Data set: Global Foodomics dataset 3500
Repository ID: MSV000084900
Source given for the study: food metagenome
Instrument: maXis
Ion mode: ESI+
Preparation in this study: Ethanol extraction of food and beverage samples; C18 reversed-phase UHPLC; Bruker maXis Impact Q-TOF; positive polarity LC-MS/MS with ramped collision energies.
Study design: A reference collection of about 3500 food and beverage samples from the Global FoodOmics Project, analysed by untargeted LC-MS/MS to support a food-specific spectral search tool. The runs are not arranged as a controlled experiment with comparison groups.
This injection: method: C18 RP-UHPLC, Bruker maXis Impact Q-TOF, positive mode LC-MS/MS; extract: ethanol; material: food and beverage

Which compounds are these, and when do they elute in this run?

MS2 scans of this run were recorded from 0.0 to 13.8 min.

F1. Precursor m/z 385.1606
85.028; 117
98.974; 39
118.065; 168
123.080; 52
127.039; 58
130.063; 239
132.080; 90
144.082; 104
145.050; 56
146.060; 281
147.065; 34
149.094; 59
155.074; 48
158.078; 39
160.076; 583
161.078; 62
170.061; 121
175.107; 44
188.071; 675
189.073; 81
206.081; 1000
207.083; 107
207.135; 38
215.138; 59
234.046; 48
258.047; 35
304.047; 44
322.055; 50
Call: C17H25N2O8+; most likely C17H21NO8 as [M+NH4]+. No structure assigned. RT 3.3 min.
Ranked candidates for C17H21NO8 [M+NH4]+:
  0.12 O=C(O)C(Cc1c[nH]c2ccccc12)OC1OC(CO)C(O)C(O)C1O (in silico)
  0.88 none of these
Assigned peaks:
  215.138 C10H19N2O3+
  206.081 C11H12NO3+
  188.071 C11H10NO2+
  175.107 C7H15N2O3+
  160.076 C10H10NO+
  146.060 C9H8NO+
  145.050 C6H9O4+
  132.080 C9H10N+
  127.039 C6H7O3+
  123.080 C8H11O+
  118.065 C8H8N+
  85.028 C4H5O2+

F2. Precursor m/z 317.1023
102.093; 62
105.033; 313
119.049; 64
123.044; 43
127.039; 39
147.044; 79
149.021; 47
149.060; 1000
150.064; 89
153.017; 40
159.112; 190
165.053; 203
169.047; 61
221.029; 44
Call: Composition C17H17O6+; not identified further. RT 2.4 min.
Assigned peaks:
  165.053 C9H9O3+
  149.060 C9H9O2+
  147.044 C9H7O2+
  123.044 C7H7O2+
  119.049 C8H7O+
  105.033 C7H5O+

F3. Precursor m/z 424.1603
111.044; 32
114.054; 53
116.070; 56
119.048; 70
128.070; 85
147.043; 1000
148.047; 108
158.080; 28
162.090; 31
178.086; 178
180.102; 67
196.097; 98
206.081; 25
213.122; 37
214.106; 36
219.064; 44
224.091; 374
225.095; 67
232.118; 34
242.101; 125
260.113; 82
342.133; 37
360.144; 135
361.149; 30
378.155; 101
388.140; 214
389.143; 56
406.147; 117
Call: C20H26NO9+; most likely C20H25NO9 as [M+H]+. No structure assigned. RT 3.3 min.
Ranked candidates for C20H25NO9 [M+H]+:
  0.10 O=C(C=Cc1ccc(O)cc1)OCC1OC(O)(CN2CCCC2C(=O)O)C(O)C1O (in silico)
  0.04 O=C(C=Cc1ccc(O)cc1)OC1COC(O)(CN2CCCC2C(=O)O)C(O)C1O (in silico)
  0.86 none of these
Assigned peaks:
  406.147 C20H24NO8+ loss of H2O
  388.140 C20H22NO7+ loss of 2 H2O
  378.155 C19H24NO7+ loss of CH2O2
  360.144 C19H22NO6+ loss of CH2O2 + H2O
  260.113 C11H18NO6+
  242.101 C11H16NO5+
  224.091 C11H14NO4+
  219.064 C12H11O4+
  196.097 C10H14NO3+
  180.102 C10H14NO2+
  178.086 C10H12NO2+
  147.043 C9H7O2+
  128.070 C6H10NO2+
  119.048 C8H7O+
  116.070 C5H10NO2+
  114.054 C5H8NO2+

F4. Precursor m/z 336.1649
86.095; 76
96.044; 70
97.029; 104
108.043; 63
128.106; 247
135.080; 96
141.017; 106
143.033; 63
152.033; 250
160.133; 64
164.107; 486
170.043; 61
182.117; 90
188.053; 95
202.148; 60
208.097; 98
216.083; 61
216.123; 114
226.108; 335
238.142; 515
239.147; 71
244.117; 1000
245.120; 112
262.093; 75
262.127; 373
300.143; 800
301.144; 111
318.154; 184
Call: C14H26NO8+; most likely C14H25NO8 as [M+H]+. No structure assigned. RT 3.0 min.
Assigned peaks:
  318.154 C14H24NO7+ loss of H2O
  300.143 C14H22NO6+ loss of 2 H2O
  262.127 C11H20NO6+ loss of C3H6O2
  262.093 C10H16NO7+ loss of C4H10O
  244.117 C11H18NO5+ loss of C3H8O3
  238.142 C13H20NO3+ loss of CH6O5
  226.108 C11H16NO4+
  216.123 C10H18NO4+
  208.097 C11H14NO3+
  182.117 C10H16NO2+
  164.107 C10H14NO+
  160.133 C8H18NO2+
  152.033 C7H6NO3+
  143.033 C6H7O4+
  141.017 C6H5O4+
  135.080 C9H11O+
  128.106 C7H14NO+
  97.029 C5H5O2+
  96.044 C5H6NO+
  86.095 C5H12N+

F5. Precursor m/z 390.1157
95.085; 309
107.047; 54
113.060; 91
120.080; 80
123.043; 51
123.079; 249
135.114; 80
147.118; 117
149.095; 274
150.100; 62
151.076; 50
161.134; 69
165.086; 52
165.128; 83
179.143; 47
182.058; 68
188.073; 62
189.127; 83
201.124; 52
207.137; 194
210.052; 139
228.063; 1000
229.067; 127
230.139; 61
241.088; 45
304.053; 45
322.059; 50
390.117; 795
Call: C17H21NNaO8+; most likely C17H21NO8 as [M+Na]+. No structure assigned. RT 3.2 min.
Assigned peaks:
  390.117 C17H21NNaO8+ precursor
  228.063 C11H11NNaO3+
  210.052 C11H9NNaO2+
  207.137 C13H19O2+
  201.124 C12H18NaO+
  189.127 C13H17O+
  182.058 C10H9NNaO+
  179.143 C12H19O+
  165.128 C11H17O+
  151.076 C9H11O2+
  149.095 C10H13O+
  123.079 C8H11O+
  123.043 C7H7O2+
  120.080 C8H10N+
  113.060 C6H9O2+
  107.047 C5H8NaO+
  95.085 C7H11+

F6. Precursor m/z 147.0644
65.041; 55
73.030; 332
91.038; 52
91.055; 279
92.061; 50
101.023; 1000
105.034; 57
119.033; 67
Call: C6H11O4+; most likely C6H10O4 as [M+H]+. No structure assigned. RT 1.5 min.
Ranked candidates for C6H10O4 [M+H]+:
  0.42 4-Ethoxy-4-oxobutanoic acid, CCOC(=O)CCC(=O)O
  0.04 ethyl 4-hydroxy-3-oxobutanoate, CCOC(=O)CC(=O)CO
  0.54 none of these
Assigned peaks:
  119.033 C4H7O4+ loss of C2H4
  101.023 C4H5O3+ loss of C2H6O
  91.038 C3H7O3+ loss of C3H4O

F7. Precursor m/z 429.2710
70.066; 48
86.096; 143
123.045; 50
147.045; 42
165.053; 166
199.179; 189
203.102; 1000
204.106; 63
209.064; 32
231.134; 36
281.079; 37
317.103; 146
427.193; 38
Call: C20H37N4O6+; most likely C20H36N4O6 as [M+H]+. No structure assigned. Likely class: Polypeptides. RT 2.6 min.
Assigned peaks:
  203.102 C8H15N2O4+
  199.179 C11H23N2O+
  165.053 C7H7N3O2+•
  86.096 C5H12N+
  70.066 C4H8N+

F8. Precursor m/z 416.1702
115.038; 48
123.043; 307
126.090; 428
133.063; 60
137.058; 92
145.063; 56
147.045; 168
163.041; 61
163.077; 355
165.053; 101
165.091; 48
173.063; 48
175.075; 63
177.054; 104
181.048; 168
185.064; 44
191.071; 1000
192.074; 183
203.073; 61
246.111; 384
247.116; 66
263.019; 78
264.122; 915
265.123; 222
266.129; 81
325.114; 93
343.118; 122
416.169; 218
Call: C22H26NO7+; most likely C22H25NO7 as [M+H]+. No structure assigned. Likely class: Flavonoids. RT 3.0 min.
Assigned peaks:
  416.169 C22H26NO7+ precursor
  343.118 C19H19O6+ loss of C3H7NO
  264.122 C14H18NO4+
  263.019 C12H7O7+
  246.111 C14H16NO3+
  191.071 C11H11O3+
  181.048 C9H9O4+
  177.054 C10H9O3+
  175.075 C11H11O2+
  165.091 C10H13O2+
  147.045 C9H7O2+
  126.090 C7H12NO+
  123.043 C7H7O2+
  115.038 C5H7O3+

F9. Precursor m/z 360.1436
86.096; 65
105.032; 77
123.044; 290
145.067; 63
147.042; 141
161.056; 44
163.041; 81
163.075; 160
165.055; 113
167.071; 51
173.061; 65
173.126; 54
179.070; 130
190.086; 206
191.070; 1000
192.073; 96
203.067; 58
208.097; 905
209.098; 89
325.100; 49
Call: C19H22NO6+; most likely C19H21NO6 as [M+H]+. No structure assigned. Likely class: Flavonoids. RT 2.9 min.
Ranked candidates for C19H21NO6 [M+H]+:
  0.12 Oc1ccc(C2Oc3cc(O)c(C4CCCN4)c(O)c3CC2O)cc1O (in silico)
  0.03 Oc1ccc(C2Oc3c(c(O)cc(O)c3C3CCCN3)CC2O)cc1O (in silico)
  0.85 none of these
Assigned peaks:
  208.097 C11H14NO3+
  191.070 C11H11O3+
  190.086 C11H12NO2+
  179.070 C10H11O3+
  165.055 C9H9O3+
  163.075 C10H11O2+
  123.044 C7H7O2+
  86.096 C5H12N+

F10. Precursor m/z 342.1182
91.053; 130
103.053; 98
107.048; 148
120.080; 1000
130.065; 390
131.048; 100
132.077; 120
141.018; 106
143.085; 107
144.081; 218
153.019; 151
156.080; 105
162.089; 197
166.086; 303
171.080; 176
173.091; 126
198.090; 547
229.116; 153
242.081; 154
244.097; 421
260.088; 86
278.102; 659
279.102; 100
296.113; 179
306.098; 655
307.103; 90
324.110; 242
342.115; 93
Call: C15H20NO8+; most likely C15H19NO8 as [M+H]+. No structure assigned. Likely class: Carboxylic acids and derivatives. RT 0.5 min.
Ranked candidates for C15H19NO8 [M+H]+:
  0.13 O=C(O)C(Cc1ccccc1)NCC(=O)C(O)C(O)C(O)C(=O)O
  0.11 O=C(O)C(Cc1ccccc1)NC(=O)C1OC(O)C(O)C(O)C1O (in silico)
  0.76 none of these
Assigned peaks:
  342.115 C15H20NO8+ precursor
  306.098 C15H16NO6+ loss of 2 H2O
  296.113 C14H18NO6+ loss of CH2O2
  278.102 C14H16NO5+ loss of CH2O2 + H2O
  244.097 C14H14NO3+ loss of CH6O5
  242.081 C14H12NO3+
  198.090 C13H12NO+
  171.080 C12H11O+
  166.086 C9H12NO2+
  156.080 C11H10N+
  144.081 C10H10N+
  143.085 C11H11+
  141.018 C6H5O4+
  131.048 C9H7O+
  130.065 C9H8N+
  120.080 C8H10N+
  107.048 C7H7O+
  103.053 C8H7+
  91.053 C7H7+

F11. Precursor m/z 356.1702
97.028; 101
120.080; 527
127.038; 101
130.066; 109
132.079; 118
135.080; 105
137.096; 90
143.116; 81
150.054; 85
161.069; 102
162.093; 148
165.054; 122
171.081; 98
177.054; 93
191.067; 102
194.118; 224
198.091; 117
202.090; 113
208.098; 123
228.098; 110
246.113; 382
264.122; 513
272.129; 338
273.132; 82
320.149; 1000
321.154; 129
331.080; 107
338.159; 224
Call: C17H26NO7+; most likely C17H25NO7 as [M+H]+. No structure assigned. Likely class: Carboxylic acids and derivatives. RT 3.3 min.
Assigned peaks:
  338.159 C17H24NO6+ loss of H2O
  320.149 C17H22NO5+ loss of 2 H2O
  272.129 C16H18NO3+ loss of CH8O4
  264.122 C14H18NO4+ loss of C3H8O3
  246.113 C14H16NO3+
  228.098 C11H16O5+•
  194.118 C11H16NO2+
  177.054 C10H9O3+
  165.054 C9H9O3+
  150.054 C8H8NO2+
  137.096 C9H13O+
  135.080 C9H11O+
  127.038 C6H7O3+
  120.080 C8H10N+
  97.028 C5H5O2+
